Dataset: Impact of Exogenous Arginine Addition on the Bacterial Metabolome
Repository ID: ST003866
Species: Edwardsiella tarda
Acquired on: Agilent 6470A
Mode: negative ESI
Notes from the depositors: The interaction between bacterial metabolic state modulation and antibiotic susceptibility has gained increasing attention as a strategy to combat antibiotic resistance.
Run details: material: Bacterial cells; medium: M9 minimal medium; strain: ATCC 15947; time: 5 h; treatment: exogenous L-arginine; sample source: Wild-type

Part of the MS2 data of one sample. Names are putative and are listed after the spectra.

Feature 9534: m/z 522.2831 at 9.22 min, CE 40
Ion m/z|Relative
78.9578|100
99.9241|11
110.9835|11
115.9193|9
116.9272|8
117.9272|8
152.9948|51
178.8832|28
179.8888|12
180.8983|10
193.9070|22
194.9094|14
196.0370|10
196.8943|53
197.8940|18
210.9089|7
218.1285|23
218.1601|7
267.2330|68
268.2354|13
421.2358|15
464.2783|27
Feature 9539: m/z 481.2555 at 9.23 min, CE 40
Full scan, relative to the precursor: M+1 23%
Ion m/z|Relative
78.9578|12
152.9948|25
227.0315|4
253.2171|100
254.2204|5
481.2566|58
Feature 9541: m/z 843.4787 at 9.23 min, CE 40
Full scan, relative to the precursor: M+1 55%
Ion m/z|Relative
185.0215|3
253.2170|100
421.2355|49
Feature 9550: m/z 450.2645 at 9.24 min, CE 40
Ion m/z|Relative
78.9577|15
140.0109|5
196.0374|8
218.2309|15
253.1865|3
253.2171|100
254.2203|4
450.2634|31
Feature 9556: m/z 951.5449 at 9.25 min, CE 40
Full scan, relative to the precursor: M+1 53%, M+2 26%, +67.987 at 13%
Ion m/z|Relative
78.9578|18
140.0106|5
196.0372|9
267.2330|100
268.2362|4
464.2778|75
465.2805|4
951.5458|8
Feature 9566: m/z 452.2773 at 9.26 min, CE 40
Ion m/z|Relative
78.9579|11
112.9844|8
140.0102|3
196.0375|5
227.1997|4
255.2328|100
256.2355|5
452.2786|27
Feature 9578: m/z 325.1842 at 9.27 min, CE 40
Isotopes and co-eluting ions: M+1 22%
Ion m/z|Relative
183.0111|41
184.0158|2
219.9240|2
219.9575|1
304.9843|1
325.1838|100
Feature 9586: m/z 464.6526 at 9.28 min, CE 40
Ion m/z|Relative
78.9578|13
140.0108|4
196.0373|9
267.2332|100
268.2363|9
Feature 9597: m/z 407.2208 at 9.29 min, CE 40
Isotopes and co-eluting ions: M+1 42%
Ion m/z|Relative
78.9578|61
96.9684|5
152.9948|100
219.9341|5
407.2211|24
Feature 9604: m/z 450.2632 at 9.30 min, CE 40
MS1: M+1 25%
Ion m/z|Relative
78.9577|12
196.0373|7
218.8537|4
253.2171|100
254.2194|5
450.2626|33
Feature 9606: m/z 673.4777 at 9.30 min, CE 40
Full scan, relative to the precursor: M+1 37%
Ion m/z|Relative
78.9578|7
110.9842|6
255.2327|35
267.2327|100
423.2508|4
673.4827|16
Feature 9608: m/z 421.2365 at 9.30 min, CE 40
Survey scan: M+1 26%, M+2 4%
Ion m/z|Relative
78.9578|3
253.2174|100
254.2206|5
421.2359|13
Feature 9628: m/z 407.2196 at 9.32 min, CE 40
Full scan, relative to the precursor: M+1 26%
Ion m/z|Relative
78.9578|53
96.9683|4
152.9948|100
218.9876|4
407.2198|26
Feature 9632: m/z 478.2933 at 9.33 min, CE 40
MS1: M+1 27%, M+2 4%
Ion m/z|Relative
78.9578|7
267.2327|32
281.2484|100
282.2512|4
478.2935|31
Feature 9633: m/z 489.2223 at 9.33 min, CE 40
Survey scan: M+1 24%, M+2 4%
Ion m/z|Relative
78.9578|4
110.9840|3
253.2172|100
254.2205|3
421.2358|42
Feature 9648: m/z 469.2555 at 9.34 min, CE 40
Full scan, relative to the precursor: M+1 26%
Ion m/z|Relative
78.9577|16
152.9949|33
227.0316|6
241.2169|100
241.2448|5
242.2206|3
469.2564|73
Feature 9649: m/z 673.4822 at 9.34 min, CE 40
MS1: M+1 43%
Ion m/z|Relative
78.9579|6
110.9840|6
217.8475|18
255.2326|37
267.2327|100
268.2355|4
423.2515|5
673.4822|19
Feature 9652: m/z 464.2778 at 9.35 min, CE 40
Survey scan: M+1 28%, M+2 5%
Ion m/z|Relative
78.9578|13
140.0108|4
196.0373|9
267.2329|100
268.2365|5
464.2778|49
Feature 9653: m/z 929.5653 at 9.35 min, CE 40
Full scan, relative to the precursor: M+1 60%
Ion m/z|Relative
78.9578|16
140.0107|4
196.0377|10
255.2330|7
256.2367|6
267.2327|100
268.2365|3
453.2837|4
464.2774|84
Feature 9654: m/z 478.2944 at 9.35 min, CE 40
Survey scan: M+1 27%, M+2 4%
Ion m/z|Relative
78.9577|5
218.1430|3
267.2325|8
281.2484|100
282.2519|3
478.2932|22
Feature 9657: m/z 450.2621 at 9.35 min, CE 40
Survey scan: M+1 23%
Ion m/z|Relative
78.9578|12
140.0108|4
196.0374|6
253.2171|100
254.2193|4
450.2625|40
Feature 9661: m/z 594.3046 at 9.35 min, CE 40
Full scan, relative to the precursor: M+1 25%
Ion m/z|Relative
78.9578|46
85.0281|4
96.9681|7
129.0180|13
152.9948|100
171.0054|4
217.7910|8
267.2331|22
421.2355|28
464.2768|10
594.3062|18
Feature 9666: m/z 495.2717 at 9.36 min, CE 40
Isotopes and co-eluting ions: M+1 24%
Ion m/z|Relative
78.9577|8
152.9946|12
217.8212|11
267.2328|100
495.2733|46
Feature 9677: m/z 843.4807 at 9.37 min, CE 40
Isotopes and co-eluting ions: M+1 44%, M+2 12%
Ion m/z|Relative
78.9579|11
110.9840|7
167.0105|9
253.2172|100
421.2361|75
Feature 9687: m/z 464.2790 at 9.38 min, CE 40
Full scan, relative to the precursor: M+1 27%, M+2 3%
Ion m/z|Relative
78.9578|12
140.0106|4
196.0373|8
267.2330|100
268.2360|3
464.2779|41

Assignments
9534 (522.2831): The ion is C24H45NO9P-. Class: Glycerophospholipids. This ion alone may not settle the call.
9539 (481.2555): Lipid: LPG 16:1 (C22H43O9P, [M-H]-). The chain is known only by its carbons and double bonds.
9541 (843.4787): The ion is C40H77O14P2-. Class: Glycerophospholipids. This ion alone may not settle the call. Confidence 0.95.
9550 (450.2645): Level 3: LPE 16:1 | C21H42NO7P | [M-H]-.
9556 (951.5449): The ion is C44H86N2NaO14P2-. This ion alone may not settle the call.
9566 (452.2773): Lipid: LPE 16:0 (C21H44NO7P, [M-H]-). The spectrum gives chain length, not branching or attachment site.
9578 (325.1842): Ion C18H29O3S-, likely [M-H]- of C18H30O3S; structure open. Class: Benzene and substituted derivatives.
Possible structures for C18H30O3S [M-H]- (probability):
  4-dodecan-3-ylbenzenesulfonic acid, CCCCCCCCCC(CC)c1ccc(S(=O)(=O)O)cc1 17%
  4-dodecan-6-ylbenzenesulfonic acid, CCCCCCC(CCCCC)c1ccc(S(=O)(=O)O)cc1 12%
  4-dodecan-2-ylbenzenesulfonic acid, CCCCCCCCCCC(C)c1ccc(S(=O)(=O)O)cc1 6%
  Dodecylbenzenesulfonic acid, CCCCCCCCCCCCc1ccc(S(=O)(=O)O)cc1 5%
  none of these 60%
9586 (464.6526): No confident match or formula.
9597 (407.2208): [M-H]- of LPA 16:1, C19H37O7P. Confidence 0.96.
9604 (450.2632): lysophosphatidylethanolamine; LPE 16:1; C21H42NO7P; [M-H]-. The chain is known only by its carbons and double bonds.
9606 (673.4777): Ion C37H70O8P-, likely [M-H]- of C37H71O8P; structure open. Class: Glycerophospholipids. Confidence 0.99.
Possible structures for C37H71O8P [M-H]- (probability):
  CCCCCCCC=CCCCCCCCC(=O)OC(COC(=O)CCCCCCCCCCCCCCC)COP(=O)(O)OC 16%
  none of these 84%
9608 (421.2365): Ion C20H38O7P-, likely [M-H]- of C20H39O7P; structure open. Class: Glycerophospholipids.
Possible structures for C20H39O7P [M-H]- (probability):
  CCCCCCC=CCCCCCCCC(=O)OCC(O)COP(=O)(O)OC (in silico) 17%
  CCCCCCC=CCCCCCCCC(=O)OC(CO)COP(=O)(O)OC (in silico) 4%
  none of these 79%
9628 (407.2196): [M-H]- of LPA 16:1, C19H37O7P. Confidence 0.95.
9632 (478.2933): Level 3: LPE 18:1 | C23H46NO7P | [M-H]-. Double-bond position and branching are not determined.
9633 (489.2223): Ion C21H39NaO9P-, likely [M-H+HCOONa]- of C20H39O7P; structure open. Class: Glycerophospholipids. This ion alone may not settle the call.
9648 (469.2555): lysophosphatidylglycerol; LPG 15:0; C21H43O9P; [M-H]-. Branching and the place of the chain on the backbone are not determined.
9649 (673.4822): Ion C37H70O8P-, likely [M-H]- of C37H71O8P; structure open. Class: Glycerophospholipids.
Possible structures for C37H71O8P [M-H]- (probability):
  CCCCCCCC=CCCCCCCCC(=O)OC(COC(=O)CCCCCCCCCCCCCCC)COP(=O)(O)OC 16%
  none of these 84%
9652 (464.2778): [M-H]- of LPE 17:1, C22H44NO7P (rule-based lipid annotation). The chain is known only by its carbons and double bonds.
9653 (929.5653): The ion is C44H87N2O14P2-. Class: Glycerophospholipids. Confidence 0.97.
9654 (478.2944): [M-H]- of LPE 18:1, C23H46NO7P (rule-based lipid annotation).
9657 (450.2621): Level 3: LPE 16:1 | C21H42NO7P | [M-H]-. The chain is known only by its carbons and double bonds.
9661 (594.3046): Ion C27H49NO11P-, likely [M-H]- of C27H50NO11P; structure open. Class: Glycerophospholipids.
9666 (495.2717): lysophosphatidylglycerol; LPG 17:1; C23H45O9P; [M-H]-. The chain is known only by its carbons and double bonds.
9677 (843.4807): The ion is C40H77O14P2-. Class: Glycerophospholipids. This ion alone may not settle the call. Confidence 0.95.
9687 (464.2790): Fragments are those of a lysophosphatidylethanolamine. Mass fits LPE 17:1, C22H44NO7P, as [M-H]-.
